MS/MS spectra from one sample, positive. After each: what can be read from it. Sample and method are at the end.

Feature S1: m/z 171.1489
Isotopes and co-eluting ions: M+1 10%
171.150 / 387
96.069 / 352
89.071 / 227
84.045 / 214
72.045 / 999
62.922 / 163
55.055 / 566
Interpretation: Likely formula C9H18N2O ([M+H]+, ion C9H19N2O+). Observed at 14.6 min. CE 53.
Peak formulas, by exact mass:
- 171.150 precursor
- 89.071 C3H9N2O+ (C6H10 lost)
- 84.045 C4H6NO+ (C5H13N lost)
- 72.045 C3H6NO+ (C6H13N lost)
- 55.055 C4H7+ (C5H12N2O lost)

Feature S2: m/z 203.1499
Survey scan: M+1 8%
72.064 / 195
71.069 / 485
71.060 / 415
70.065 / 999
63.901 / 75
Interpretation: Likely formula C8H18N4O2 ([M+H]+, ion C8H19N4O2+). Likely class: Carboxylic acids and derivatives. Observed at 14.6 min. CE 53.
Possible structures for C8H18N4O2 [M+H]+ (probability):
- Symmetric dimethylarginine, CN=C(NC)NCCCC(N)C(=O)O: 38%
- C[N+](C)=C(N)NCCCC(N)C(=O)[O-]: 5%
- other: 57%
Peak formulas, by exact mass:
- 71.060 C3H7N2+ (C5H12N2O2 lost)
- 70.065 C4H8N+ (C4H11N3O2 lost)

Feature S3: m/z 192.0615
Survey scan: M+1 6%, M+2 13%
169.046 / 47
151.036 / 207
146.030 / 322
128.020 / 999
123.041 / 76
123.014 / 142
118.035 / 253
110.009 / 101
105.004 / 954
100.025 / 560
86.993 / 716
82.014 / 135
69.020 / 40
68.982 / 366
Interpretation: No confident match or formula. Observed at 14.7 min. CE 53.

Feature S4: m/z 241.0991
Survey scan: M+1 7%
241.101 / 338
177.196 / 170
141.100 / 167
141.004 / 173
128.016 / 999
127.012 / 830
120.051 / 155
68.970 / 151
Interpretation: Unknown. Observed at 14.7 min. CE 53.

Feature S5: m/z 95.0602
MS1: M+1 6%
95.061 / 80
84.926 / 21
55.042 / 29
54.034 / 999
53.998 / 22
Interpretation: Ion formula C5H7N2+; adduct and structure open. May be an in-source fragment. Observed at 14.8 min. CE 53.
Peak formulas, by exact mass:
- 95.061 precursor
- 54.034 C3H4N+ (C2H3N lost)

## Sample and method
Source: Rattus norvegicus
MS platform: Thermo Q Exactive Orbitrap
Sample: material: serum; treatment: vehicle (saline); health: control (group housed); time: 3 weeks treatment; chromatography: HILIC; SeQuant ZIC-HILIC (150 x 2.1mm,5um); group: Control
Project: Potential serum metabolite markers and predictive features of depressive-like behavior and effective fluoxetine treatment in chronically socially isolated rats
